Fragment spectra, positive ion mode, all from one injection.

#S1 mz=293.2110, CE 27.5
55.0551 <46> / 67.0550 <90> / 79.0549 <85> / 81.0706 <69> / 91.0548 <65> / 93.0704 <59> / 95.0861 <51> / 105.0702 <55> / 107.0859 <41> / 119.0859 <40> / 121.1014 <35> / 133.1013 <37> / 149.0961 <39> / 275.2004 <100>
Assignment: Composition C18H29O3+; not identified further. Likely class: Fatty Acyls.
Assigned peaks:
- m/z 55.0551 C4H7+
- m/z 67.0550 C5H7+
- m/z 79.0549 C6H7+
- m/z 81.0706 C6H9+
- m/z 91.0548 C7H7+
- m/z 93.0704 C7H9+
- m/z 95.0861 C7H11+
- m/z 105.0702 C8H9+
- m/z 107.0859 C8H11+
- m/z 119.0859 C9H11+
- m/z 121.1014 C9H13+
- m/z 133.1013 C10H13+
- m/z 149.0961 C10H13O+
- m/z 275.2004 C18H27O2+ loss of H2O

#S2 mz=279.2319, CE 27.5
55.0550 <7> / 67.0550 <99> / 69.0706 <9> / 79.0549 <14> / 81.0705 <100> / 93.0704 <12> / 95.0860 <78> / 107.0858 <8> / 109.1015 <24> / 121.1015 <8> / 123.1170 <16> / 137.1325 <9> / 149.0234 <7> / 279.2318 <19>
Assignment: Composition C18H31O2+; not identified further. Likely class: Fatty Acyls.
Assigned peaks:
- m/z 55.0550 C4H7+
- m/z 67.0550 C5H7+
- m/z 69.0706 C5H9+
- m/z 79.0549 C6H7+
- m/z 81.0705 C6H9+
- m/z 93.0704 C7H9+
- m/z 95.0860 C7H11+
- m/z 107.0858 C8H11+
- m/z 109.1015 C8H13+
- m/z 121.1015 C9H13+
- m/z 123.1170 C9H15+
- m/z 137.1325 C10H17+
- m/z 279.2318 C18H31O2+ precursor

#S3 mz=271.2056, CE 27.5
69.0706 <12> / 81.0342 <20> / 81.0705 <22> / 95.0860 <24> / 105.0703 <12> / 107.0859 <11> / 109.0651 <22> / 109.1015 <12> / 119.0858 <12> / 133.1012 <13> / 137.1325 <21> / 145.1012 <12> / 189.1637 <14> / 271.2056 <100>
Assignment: Composition C19H27O+; not identified further.
Assigned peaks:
- m/z 69.0706 C5H9+
- m/z 81.0342 C5H5O+
- m/z 81.0705 C6H9+
- m/z 95.0860 C7H11+
- m/z 105.0703 C8H9+
- m/z 107.0859 C8H11+
- m/z 109.0651 C7H9O+
- m/z 109.1015 C8H13+
- m/z 119.0858 C9H11+
- m/z 133.1012 C10H13+
- m/z 137.1325 C10H17+
- m/z 145.1012 C11H13+
- m/z 189.1637 C14H21+ loss of C5H6O
- m/z 271.2056 C19H27O+ precursor

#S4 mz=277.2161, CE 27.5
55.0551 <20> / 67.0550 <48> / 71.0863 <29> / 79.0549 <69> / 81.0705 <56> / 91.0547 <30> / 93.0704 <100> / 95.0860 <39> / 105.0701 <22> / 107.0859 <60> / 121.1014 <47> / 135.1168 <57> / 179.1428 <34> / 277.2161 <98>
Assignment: Composition C18H29O2+; not identified further.
Assigned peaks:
- m/z 55.0551 C4H7+
- m/z 67.0550 C5H7+
- m/z 71.0863 C5H11+
- m/z 79.0549 C6H7+
- m/z 81.0705 C6H9+
- m/z 91.0547 C7H7+
- m/z 93.0704 C7H9+
- m/z 95.0860 C7H11+
- m/z 105.0701 C8H9+
- m/z 107.0859 C8H11+
- m/z 121.1014 C9H13+
- m/z 135.1168 C10H15+
- m/z 179.1428 C12H19O+ loss of C6H10O
- m/z 277.2161 C18H29O2+ precursor

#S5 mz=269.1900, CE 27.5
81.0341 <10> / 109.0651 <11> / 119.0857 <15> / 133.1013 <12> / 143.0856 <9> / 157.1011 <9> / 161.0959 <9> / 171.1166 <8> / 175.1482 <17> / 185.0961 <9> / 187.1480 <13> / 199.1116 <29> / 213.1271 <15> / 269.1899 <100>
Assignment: Composition C19H25O+; not identified further.
Assigned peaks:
- m/z 81.0341 C5H5O+
- m/z 109.0651 C7H9O+
- m/z 119.0857 C9H11+
- m/z 133.1013 C10H13+
- m/z 143.0856 C11H11+
- m/z 157.1011 C12H13+
- m/z 161.0959 C11H13O+
- m/z 171.1166 C13H15+ loss of C6H10O
- m/z 175.1482 C13H19+ loss of C6H6O
- m/z 185.0961 C13H13O+ loss of C6H12
- m/z 187.1480 C14H19+ loss of C5H6O
- m/z 199.1116 C14H15O+ loss of C5H10
- m/z 213.1271 C15H17O+ loss of C4H8
- m/z 269.1899 C19H25O+ precursor

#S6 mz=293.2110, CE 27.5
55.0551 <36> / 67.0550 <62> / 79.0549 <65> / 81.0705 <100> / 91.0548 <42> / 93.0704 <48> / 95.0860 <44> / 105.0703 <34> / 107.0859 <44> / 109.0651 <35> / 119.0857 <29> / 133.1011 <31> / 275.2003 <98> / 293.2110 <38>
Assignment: Composition C18H29O3+; not identified further. Likely class: Fatty Acyls.
Assigned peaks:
- m/z 55.0551 C4H7+
- m/z 67.0550 C5H7+
- m/z 79.0549 C6H7+
- m/z 81.0705 C6H9+
- m/z 91.0548 C7H7+
- m/z 93.0704 C7H9+
- m/z 95.0860 C7H11+
- m/z 105.0703 C8H9+
- m/z 107.0859 C8H11+
- m/z 109.0651 C7H9O+
- m/z 119.0857 C9H11+
- m/z 133.1011 C10H13+
- m/z 275.2003 C18H27O2+ loss of H2O
- m/z 293.2110 C18H29O3+ precursor

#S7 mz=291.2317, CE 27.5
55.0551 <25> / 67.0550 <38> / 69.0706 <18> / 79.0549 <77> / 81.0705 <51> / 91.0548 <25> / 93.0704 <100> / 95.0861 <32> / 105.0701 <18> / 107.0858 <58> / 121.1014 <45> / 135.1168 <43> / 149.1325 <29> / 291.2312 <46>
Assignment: Composition C19H31O2+; not identified further. Likely class: Fatty Acyls.
Assigned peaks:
- m/z 55.0551 C4H7+
- m/z 67.0550 C5H7+
- m/z 69.0706 C5H9+
- m/z 79.0549 C6H7+
- m/z 81.0705 C6H9+
- m/z 91.0548 C7H7+
- m/z 93.0704 C7H9+
- m/z 95.0861 C7H11+
- m/z 105.0701 C8H9+
- m/z 107.0858 C8H11+
- m/z 121.1014 C9H13+
- m/z 135.1168 C10H15+
- m/z 149.1325 C11H17+
- m/z 291.2312 C19H31O2+ precursor

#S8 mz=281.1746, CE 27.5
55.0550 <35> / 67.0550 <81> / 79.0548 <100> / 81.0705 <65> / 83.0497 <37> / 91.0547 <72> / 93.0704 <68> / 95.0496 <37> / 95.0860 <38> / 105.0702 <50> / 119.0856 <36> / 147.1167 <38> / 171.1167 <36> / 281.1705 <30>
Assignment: Composition C16H25O4+; not identified further.
Assigned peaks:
- m/z 55.0550 C4H7+
- m/z 67.0550 C5H7+
- m/z 79.0548 C6H7+
- m/z 81.0705 C6H9+
- m/z 83.0497 C5H7O+
- m/z 91.0547 C7H7+
- m/z 93.0704 C7H9+
- m/z 95.0496 C6H7O+
- m/z 95.0860 C7H11+
- m/z 105.0702 C8H9+
- m/z 119.0856 C9H11+
- m/z 147.1167 C11H15+
- m/z 171.1167 C13H15+

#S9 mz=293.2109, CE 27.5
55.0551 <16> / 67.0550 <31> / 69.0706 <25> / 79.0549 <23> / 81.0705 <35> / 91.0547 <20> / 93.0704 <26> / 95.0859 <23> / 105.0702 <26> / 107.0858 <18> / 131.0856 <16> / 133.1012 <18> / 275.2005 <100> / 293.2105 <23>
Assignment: Likely formula C18H28O3 ([M+H]+, ion C18H29O3+). Likely class: Fatty Acyls.
Assigned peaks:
- m/z 55.0551 C4H7+
- m/z 67.0550 C5H7+
- m/z 69.0706 C5H9+
- m/z 79.0549 C6H7+
- m/z 81.0705 C6H9+
- m/z 91.0547 C7H7+
- m/z 93.0704 C7H9+
- m/z 95.0859 C7H11+
- m/z 105.0702 C8H9+
- m/z 107.0858 C8H11+
- m/z 131.0856 C10H11+
- m/z 133.1012 C10H13+
- m/z 275.2005 C18H27O2+ loss of H2O
- m/z 293.2105 C18H29O3+ precursor

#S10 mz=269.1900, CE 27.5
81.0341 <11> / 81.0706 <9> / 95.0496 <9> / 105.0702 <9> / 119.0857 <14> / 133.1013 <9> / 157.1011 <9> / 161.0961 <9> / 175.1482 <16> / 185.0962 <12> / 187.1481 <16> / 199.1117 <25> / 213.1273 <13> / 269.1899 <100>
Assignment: Composition C19H25O+; not identified further.
Assigned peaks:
- m/z 81.0341 C5H5O+
- m/z 81.0706 C6H9+
- m/z 95.0496 C6H7O+
- m/z 105.0702 C8H9+
- m/z 119.0857 C9H11+
- m/z 133.1013 C10H13+
- m/z 157.1011 C12H13+
- m/z 161.0961 C11H13O+
- m/z 175.1482 C13H19+ loss of C6H6O
- m/z 185.0962 C13H13O+ loss of C6H12
- m/z 187.1481 C14H19+ loss of C5H6O
- m/z 199.1117 C14H15O+ loss of C5H10
- m/z 213.1273 C15H17O+ loss of C4H8
- m/z 269.1899 C19H25O+ precursor

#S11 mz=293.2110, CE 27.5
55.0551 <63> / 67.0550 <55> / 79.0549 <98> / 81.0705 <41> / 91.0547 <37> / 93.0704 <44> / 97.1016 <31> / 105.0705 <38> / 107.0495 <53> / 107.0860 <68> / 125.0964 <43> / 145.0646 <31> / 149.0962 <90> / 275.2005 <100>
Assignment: Composition C18H29O3+; not identified further. Likely class: Fatty Acyls.
Assigned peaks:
- m/z 55.0551 C4H7+
- m/z 67.0550 C5H7+
- m/z 79.0549 C6H7+
- m/z 81.0705 C6H9+
- m/z 91.0547 C7H7+
- m/z 93.0704 C7H9+
- m/z 97.1016 C7H13+
- m/z 105.0705 C8H9+
- m/z 107.0495 C7H7O+
- m/z 107.0860 C8H11+
- m/z 125.0964 C8H13O+
- m/z 145.0646 C10H9O+
- m/z 149.0962 C10H13O+
- m/z 275.2005 C18H27O2+ loss of H2O

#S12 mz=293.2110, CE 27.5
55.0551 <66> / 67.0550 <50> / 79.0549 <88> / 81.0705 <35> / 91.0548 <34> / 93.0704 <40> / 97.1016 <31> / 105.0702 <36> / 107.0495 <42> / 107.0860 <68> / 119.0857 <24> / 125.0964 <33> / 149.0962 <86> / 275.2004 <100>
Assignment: Likely formula C18H28O3 ([M+H]+, ion C18H29O3+).
Assigned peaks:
- m/z 55.0551 C4H7+
- m/z 67.0550 C5H7+
- m/z 79.0549 C6H7+
- m/z 81.0705 C6H9+
- m/z 91.0548 C7H7+
- m/z 93.0704 C7H9+
- m/z 97.1016 C7H13+
- m/z 105.0702 C8H9+
- m/z 107.0495 C7H7O+
- m/z 107.0860 C8H11+
- m/z 119.0857 C9H11+
- m/z 125.0964 C8H13O+
- m/z 149.0962 C10H13O+
- m/z 275.2004 C18H27O2+ loss of H2O

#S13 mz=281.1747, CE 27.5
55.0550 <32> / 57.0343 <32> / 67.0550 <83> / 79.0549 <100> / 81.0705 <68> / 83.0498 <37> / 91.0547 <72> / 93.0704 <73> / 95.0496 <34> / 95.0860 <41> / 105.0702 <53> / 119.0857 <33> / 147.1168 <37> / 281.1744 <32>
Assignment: Composition C16H25O4+; not identified further.
Assigned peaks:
- m/z 55.0550 C4H7+
- m/z 57.0343 C3H5O+
- m/z 67.0550 C5H7+
- m/z 79.0549 C6H7+
- m/z 81.0705 C6H9+
- m/z 83.0498 C5H7O+
- m/z 91.0547 C7H7+
- m/z 93.0704 C7H9+
- m/z 95.0496 C6H7O+
- m/z 95.0860 C7H11+
- m/z 105.0702 C8H9+
- m/z 119.0857 C9H11+
- m/z 147.1168 C11H15+
- m/z 281.1744 C16H25O4+ precursor

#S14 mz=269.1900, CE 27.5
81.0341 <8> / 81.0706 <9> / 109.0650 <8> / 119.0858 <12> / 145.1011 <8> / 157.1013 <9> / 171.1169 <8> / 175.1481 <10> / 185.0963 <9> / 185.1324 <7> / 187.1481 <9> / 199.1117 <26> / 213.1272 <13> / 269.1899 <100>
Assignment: Composition C19H25O+; not identified further.
Assigned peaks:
- m/z 81.0341 C5H5O+
- m/z 81.0706 C6H9+
- m/z 109.0650 C7H9O+
- m/z 119.0858 C9H11+
- m/z 145.1011 C11H13+
- m/z 157.1013 C12H13+
- m/z 171.1169 C13H15+ loss of C6H10O
- m/z 175.1481 C13H19+ loss of C6H6O
- m/z 185.0963 C13H13O+ loss of C6H12
- m/z 185.1324 C14H17+ loss of C5H8O
- m/z 187.1481 C14H19+ loss of C5H6O
- m/z 199.1117 C14H15O+ loss of C5H10
- m/z 213.1272 C15H17O+ loss of C4H8
- m/z 269.1899 C19H25O+ precursor

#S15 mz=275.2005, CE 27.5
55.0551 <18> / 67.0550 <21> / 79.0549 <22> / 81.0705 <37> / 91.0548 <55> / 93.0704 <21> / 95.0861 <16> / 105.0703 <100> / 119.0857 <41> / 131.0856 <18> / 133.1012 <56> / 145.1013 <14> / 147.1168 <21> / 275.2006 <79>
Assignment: Composition C18H27O2+; not identified further. Likely class: Fatty Acyls.
Assigned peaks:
- m/z 55.0551 C4H7+
- m/z 67.0550 C5H7+
- m/z 79.0549 C6H7+
- m/z 81.0705 C6H9+
- m/z 91.0548 C7H7+
- m/z 93.0704 C7H9+
- m/z 95.0861 C7H11+
- m/z 105.0703 C8H9+
- m/z 119.0857 C9H11+
- m/z 131.0856 C10H11+
- m/z 133.1012 C10H13+
- m/z 145.1013 C11H13+
- m/z 147.1168 C11H15+
- m/z 275.2006 C18H27O2+ precursor

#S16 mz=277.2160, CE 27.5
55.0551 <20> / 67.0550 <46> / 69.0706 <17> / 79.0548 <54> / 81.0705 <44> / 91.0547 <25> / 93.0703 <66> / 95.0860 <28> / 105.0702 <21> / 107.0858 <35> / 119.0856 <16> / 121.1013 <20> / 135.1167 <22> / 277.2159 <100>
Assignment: Composition C18H29O2+; not identified further.
Assigned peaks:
- m/z 55.0551 C4H7+
- m/z 67.0550 C5H7+
- m/z 69.0706 C5H9+
- m/z 79.0548 C6H7+
- m/z 81.0705 C6H9+
- m/z 91.0547 C7H7+
- m/z 93.0703 C7H9+
- m/z 95.0860 C7H11+
- m/z 105.0702 C8H9+
- m/z 107.0858 C8H11+
- m/z 119.0856 C9H11+
- m/z 121.1013 C9H13+
- m/z 135.1167 C10H15+
- m/z 277.2159 C18H29O2+ precursor

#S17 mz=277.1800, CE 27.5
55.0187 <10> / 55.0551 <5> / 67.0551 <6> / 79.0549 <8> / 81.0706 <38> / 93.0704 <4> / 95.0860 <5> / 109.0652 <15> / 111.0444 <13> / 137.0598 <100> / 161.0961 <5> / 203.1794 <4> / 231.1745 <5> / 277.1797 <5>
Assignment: Composition C17H25O3+; not identified further.
Assigned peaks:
- m/z 55.0187 C3H3O+
- m/z 55.0551 C4H7+
- m/z 67.0551 C5H7+
- m/z 79.0549 C6H7+
- m/z 81.0706 C6H9+
- m/z 93.0704 C7H9+
- m/z 95.0860 C7H11+
- m/z 109.0652 C7H9O+
- m/z 111.0444 C6H7O2+
- m/z 137.0598 C8H9O2+
- m/z 161.0961 C11H13O+
- m/z 203.1794 C15H23+ loss of C2H2O3
- m/z 231.1745 C16H23O+ loss of CH2O2
- m/z 277.1797 C17H25O3+ precursor

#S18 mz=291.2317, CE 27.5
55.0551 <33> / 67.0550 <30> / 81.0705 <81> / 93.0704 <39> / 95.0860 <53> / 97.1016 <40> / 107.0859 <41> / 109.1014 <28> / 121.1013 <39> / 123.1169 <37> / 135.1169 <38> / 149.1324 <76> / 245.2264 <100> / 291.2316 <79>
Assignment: Composition C19H31O2+; not identified further.
Assigned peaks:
- m/z 55.0551 C4H7+
- m/z 67.0550 C5H7+
- m/z 81.0705 C6H9+
- m/z 93.0704 C7H9+
- m/z 95.0860 C7H11+
- m/z 97.1016 C7H13+
- m/z 107.0859 C8H11+
- m/z 109.1014 C8H13+
- m/z 121.1013 C9H13+
- m/z 123.1169 C9H15+
- m/z 135.1169 C10H15+
- m/z 149.1324 C11H17+
- m/z 245.2264 C18H29+ loss of CH2O2
- m/z 291.2316 C19H31O2+ precursor

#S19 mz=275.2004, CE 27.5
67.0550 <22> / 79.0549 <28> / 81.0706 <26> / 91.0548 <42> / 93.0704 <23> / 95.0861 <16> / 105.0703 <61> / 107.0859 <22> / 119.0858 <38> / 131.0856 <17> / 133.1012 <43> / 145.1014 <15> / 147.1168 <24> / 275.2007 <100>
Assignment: Composition C18H27O2+; not identified further. Likely class: Fatty Acyls.
Assigned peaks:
- m/z 67.0550 C5H7+
- m/z 79.0549 C6H7+
- m/z 81.0706 C6H9+
- m/z 91.0548 C7H7+
- m/z 93.0704 C7H9+
- m/z 95.0861 C7H11+
- m/z 105.0703 C8H9+
- m/z 107.0859 C8H11+
- m/z 119.0858 C9H11+
- m/z 131.0856 C10H11+
- m/z 133.1012 C10H13+
- m/z 145.1014 C11H13+
- m/z 147.1168 C11H15+
- m/z 275.2007 C18H27O2+ precursor

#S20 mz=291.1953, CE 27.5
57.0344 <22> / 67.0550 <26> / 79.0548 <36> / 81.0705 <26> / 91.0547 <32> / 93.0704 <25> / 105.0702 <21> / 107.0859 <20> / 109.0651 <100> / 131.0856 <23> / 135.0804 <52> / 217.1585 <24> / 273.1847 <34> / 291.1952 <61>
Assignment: Composition C18H27O3+; not identified further.
Assigned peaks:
- m/z 57.0344 C3H5O+
- m/z 67.0550 C5H7+
- m/z 79.0548 C6H7+
- m/z 81.0705 C6H9+
- m/z 91.0547 C7H7+
- m/z 93.0704 C7H9+
- m/z 105.0702 C8H9+
- m/z 107.0859 C8H11+
- m/z 109.0651 C7H9O+
- m/z 131.0856 C10H11+
- m/z 135.0804 C9H11O+
- m/z 217.1585 C15H21O+ loss of C3H6O2
- m/z 273.1847 C18H25O2+ loss of H2O
- m/z 291.1952 C18H27O3+ precursor

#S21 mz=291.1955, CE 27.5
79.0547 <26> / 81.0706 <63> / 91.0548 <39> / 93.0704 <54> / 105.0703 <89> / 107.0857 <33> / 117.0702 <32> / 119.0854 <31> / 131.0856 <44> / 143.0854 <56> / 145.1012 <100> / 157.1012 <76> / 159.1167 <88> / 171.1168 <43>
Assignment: Composition C18H27O3+; not identified further.
Assigned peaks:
- m/z 79.0547 C6H7+
- m/z 81.0706 C6H9+
- m/z 91.0548 C7H7+
- m/z 93.0704 C7H9+
- m/z 105.0703 C8H9+
- m/z 107.0857 C8H11+
- m/z 117.0702 C9H9+
- m/z 119.0854 C9H11+
- m/z 131.0856 C10H11+
- m/z 143.0854 C11H11+
- m/z 145.1012 C11H13+
- m/z 157.1012 C12H13+
- m/z 159.1167 C12H15+
- m/z 171.1168 C13H15+
Structure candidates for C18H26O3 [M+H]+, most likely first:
- CC1C=CC2=CC(O)CCC2C1CCC1CCCC(=O)O1: 0.07
- CC12CCC3C(CC=C4CC(O)CCC43C)C1COC2=O: 0.04
- oxabolone, CC12CCC3C4CCC(=O)C(O)=C4CCC3C1CCC2O: 0.03
- something else: 0.86

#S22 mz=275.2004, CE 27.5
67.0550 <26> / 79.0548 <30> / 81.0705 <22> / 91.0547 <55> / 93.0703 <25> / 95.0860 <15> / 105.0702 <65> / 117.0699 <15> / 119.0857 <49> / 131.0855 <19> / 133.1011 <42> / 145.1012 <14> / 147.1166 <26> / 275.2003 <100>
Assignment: Composition C18H27O2+; not identified further. Likely class: Fatty Acyls.
Assigned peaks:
- m/z 67.0550 C5H7+
- m/z 79.0548 C6H7+
- m/z 81.0705 C6H9+
- m/z 91.0547 C7H7+
- m/z 93.0703 C7H9+
- m/z 95.0860 C7H11+
- m/z 105.0702 C8H9+
- m/z 117.0699 C9H9+
- m/z 119.0857 C9H11+
- m/z 131.0855 C10H11+
- m/z 133.1011 C10H13+
- m/z 145.1012 C11H13+
- m/z 147.1166 C11H15+
- m/z 275.2003 C18H27O2+ precursor

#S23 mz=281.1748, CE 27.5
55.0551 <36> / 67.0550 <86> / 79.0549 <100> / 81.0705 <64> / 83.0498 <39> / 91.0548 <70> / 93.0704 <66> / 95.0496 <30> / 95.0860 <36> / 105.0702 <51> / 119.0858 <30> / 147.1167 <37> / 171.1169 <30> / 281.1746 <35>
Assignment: Composition C16H25O4+; not identified further.
Assigned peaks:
- m/z 55.0551 C4H7+
- m/z 67.0550 C5H7+
- m/z 79.0549 C6H7+
- m/z 81.0705 C6H9+
- m/z 83.0498 C5H7O+
- m/z 91.0548 C7H7+
- m/z 93.0704 C7H9+
- m/z 95.0496 C6H7O+
- m/z 95.0860 C7H11+
- m/z 105.0702 C8H9+
- m/z 119.0858 C9H11+
- m/z 147.1167 C11H15+
- m/z 171.1169 C13H15+
- m/z 281.1746 C16H25O4+ precursor

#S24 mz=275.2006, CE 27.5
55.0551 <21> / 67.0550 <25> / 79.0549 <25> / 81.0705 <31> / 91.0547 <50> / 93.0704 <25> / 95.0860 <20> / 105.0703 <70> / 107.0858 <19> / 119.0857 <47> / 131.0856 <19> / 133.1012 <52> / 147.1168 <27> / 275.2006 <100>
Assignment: Composition C18H27O2+; not identified further. Likely class: Fatty Acyls.
Assigned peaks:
- m/z 55.0551 C4H7+
- m/z 67.0550 C5H7+
- m/z 79.0549 C6H7+
- m/z 81.0705 C6H9+
- m/z 91.0547 C7H7+
- m/z 93.0704 C7H9+
- m/z 95.0860 C7H11+
- m/z 105.0703 C8H9+
- m/z 107.0858 C8H11+
- m/z 119.0857 C9H11+
- m/z 131.0856 C10H11+
- m/z 133.1012 C10H13+
- m/z 147.1168 C11H15+
- m/z 275.2006 C18H27O2+ precursor

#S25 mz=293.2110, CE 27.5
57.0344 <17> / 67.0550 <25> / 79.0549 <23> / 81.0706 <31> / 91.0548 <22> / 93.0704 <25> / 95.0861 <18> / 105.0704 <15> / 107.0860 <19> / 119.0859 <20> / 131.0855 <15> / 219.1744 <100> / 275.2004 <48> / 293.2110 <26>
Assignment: Composition C18H29O3+; not identified further.
Assigned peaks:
- m/z 57.0344 C3H5O+
- m/z 67.0550 C5H7+
- m/z 79.0549 C6H7+
- m/z 81.0706 C6H9+
- m/z 91.0548 C7H7+
- m/z 93.0704 C7H9+
- m/z 95.0861 C7H11+
- m/z 105.0704 C8H9+
- m/z 107.0860 C8H11+
- m/z 119.0859 C9H11+
- m/z 131.0855 C10H11+
- m/z 219.1744 C15H23O+ loss of C3H6O2
- m/z 275.2004 C18H27O2+ loss of H2O
- m/z 293.2110 C18H29O3+ precursor

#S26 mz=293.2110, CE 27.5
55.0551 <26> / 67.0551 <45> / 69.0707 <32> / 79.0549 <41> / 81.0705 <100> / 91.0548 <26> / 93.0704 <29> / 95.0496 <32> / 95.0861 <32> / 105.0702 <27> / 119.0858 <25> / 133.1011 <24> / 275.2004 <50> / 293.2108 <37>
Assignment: Composition C18H29O3+; not identified further. Likely class: Fatty Acyls.
Assigned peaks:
- m/z 55.0551 C4H7+
- m/z 67.0551 C5H7+
- m/z 69.0707 C5H9+
- m/z 79.0549 C6H7+
- m/z 81.0705 C6H9+
- m/z 91.0548 C7H7+
- m/z 93.0704 C7H9+
- m/z 95.0496 C6H7O+
- m/z 95.0861 C7H11+
- m/z 105.0702 C8H9+
- m/z 119.0858 C9H11+
- m/z 133.1011 C10H13+
- m/z 275.2004 C18H27O2+ loss of H2O
- m/z 293.2108 C18H29O3+ precursor

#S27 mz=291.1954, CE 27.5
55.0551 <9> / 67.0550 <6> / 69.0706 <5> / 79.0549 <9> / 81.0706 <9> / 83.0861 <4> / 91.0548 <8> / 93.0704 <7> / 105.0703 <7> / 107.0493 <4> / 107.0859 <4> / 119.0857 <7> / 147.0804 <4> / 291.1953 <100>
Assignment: Composition C18H27O3+; not identified further.
Assigned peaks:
- m/z 55.0551 C4H7+
- m/z 67.0550 C5H7+
- m/z 69.0706 C5H9+
- m/z 79.0549 C6H7+
- m/z 81.0706 C6H9+
- m/z 83.0861 C6H11+
- m/z 91.0548 C7H7+
- m/z 93.0704 C7H9+
- m/z 105.0703 C8H9+
- m/z 107.0493 C7H7O+
- m/z 107.0859 C8H11+
- m/z 119.0857 C9H11+
- m/z 147.0804 C10H11O+
- m/z 291.1953 C18H27O3+ precursor

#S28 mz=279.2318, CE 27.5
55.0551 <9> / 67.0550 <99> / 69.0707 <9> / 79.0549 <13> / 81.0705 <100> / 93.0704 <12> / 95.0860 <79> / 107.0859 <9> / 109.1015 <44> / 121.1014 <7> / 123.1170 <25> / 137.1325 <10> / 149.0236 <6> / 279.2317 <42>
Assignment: Composition C18H31O2+; not identified further. Likely class: Fatty Acyls.
Assigned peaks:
- m/z 55.0551 C4H7+
- m/z 67.0550 C5H7+
- m/z 69.0707 C5H9+
- m/z 79.0549 C6H7+
- m/z 81.0705 C6H9+
- m/z 93.0704 C7H9+
- m/z 95.0860 C7H11+
- m/z 107.0859 C8H11+
- m/z 109.1015 C8H13+
- m/z 121.1014 C9H13+
- m/z 123.1170 C9H15+
- m/z 137.1325 C10H17+
- m/z 279.2317 C18H31O2+ precursor

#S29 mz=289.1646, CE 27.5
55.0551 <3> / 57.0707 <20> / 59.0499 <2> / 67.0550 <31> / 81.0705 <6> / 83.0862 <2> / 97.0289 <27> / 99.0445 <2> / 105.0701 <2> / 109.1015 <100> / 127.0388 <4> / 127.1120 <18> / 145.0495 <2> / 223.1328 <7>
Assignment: Composition C14H25O6+; not identified further.
Assigned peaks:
- m/z 57.0707 C4H9+
- m/z 67.0550 C5H7+
- m/z 81.0705 C6H9+
- m/z 97.0289 C5H5O2+
- m/z 109.1015 C8H13+
- m/z 127.1120 C8H15O+
- m/z 223.1328 C13H19O3+ loss of CH6O3

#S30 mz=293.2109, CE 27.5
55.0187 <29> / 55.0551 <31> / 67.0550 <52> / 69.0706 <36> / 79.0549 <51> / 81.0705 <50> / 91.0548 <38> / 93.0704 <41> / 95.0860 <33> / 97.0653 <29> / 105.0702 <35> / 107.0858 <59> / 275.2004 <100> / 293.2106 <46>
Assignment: Composition C18H29O3+; not identified further. Likely class: Fatty Acyls.
Assigned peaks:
- m/z 55.0187 C3H3O+
- m/z 55.0551 C4H7+
- m/z 67.0550 C5H7+
- m/z 69.0706 C5H9+
- m/z 79.0549 C6H7+
- m/z 81.0705 C6H9+
- m/z 91.0548 C7H7+
- m/z 93.0704 C7H9+
- m/z 95.0860 C7H11+
- m/z 97.0653 C6H9O+
- m/z 105.0702 C8H9+
- m/z 107.0858 C8H11+
- m/z 275.2004 C18H27O2+ loss of H2O
- m/z 293.2106 C18H29O3+ precursor

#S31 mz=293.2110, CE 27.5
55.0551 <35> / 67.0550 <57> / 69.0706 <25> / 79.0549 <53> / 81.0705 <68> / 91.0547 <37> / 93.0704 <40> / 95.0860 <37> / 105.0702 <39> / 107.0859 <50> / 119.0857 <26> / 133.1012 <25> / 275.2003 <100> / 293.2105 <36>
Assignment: Composition C18H29O3+; not identified further. Likely class: Fatty Acyls.
Assigned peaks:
- m/z 55.0551 C4H7+
- m/z 67.0550 C5H7+
- m/z 69.0706 C5H9+
- m/z 79.0549 C6H7+
- m/z 81.0705 C6H9+
- m/z 91.0547 C7H7+
- m/z 93.0704 C7H9+
- m/z 95.0860 C7H11+
- m/z 105.0702 C8H9+
- m/z 107.0859 C8H11+
- m/z 119.0857 C9H11+
- m/z 133.1012 C10H13+
- m/z 275.2003 C18H27O2+ loss of H2O
- m/z 293.2105 C18H29O3+ precursor

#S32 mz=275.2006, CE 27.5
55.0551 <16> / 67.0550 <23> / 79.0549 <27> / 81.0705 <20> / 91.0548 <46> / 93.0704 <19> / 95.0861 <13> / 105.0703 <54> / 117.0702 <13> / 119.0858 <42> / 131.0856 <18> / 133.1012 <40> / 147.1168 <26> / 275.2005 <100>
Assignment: Composition C18H27O2+; not identified further. Likely class: Fatty Acyls.
Assigned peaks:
- m/z 55.0551 C4H7+
- m/z 67.0550 C5H7+
- m/z 79.0549 C6H7+
- m/z 81.0705 C6H9+
- m/z 91.0548 C7H7+
- m/z 93.0704 C7H9+
- m/z 95.0861 C7H11+
- m/z 105.0703 C8H9+
- m/z 117.0702 C9H9+
- m/z 119.0858 C9H11+
- m/z 131.0856 C10H11+
- m/z 133.1012 C10H13+
- m/z 147.1168 C11H15+
- m/z 275.2005 C18H27O2+ precursor

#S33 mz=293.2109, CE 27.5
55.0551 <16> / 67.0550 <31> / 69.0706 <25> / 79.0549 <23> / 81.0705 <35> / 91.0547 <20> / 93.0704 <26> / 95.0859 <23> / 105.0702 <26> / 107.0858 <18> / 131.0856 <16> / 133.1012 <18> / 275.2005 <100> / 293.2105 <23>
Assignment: Likely formula C18H28O3 ([M+H]+, ion C18H29O3+). Likely class: Fatty Acyls.
Assigned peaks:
- m/z 55.0551 C4H7+
- m/z 67.0550 C5H7+
- m/z 69.0706 C5H9+
- m/z 79.0549 C6H7+
- m/z 81.0705 C6H9+
- m/z 91.0547 C7H7+
- m/z 93.0704 C7H9+
- m/z 95.0859 C7H11+
- m/z 105.0702 C8H9+
- m/z 107.0858 C8H11+
- m/z 131.0856 C10H11+
- m/z 133.1012 C10H13+
- m/z 275.2005 C18H27O2+ loss of H2O
- m/z 293.2105 C18H29O3+ precursor

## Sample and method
Species named by the depositors: Leonurus japonicus
Mass spectrometer: Q Exactive
Project: Reference metabolome of Leonurus japonicus, several tissues, redundant spectra removed
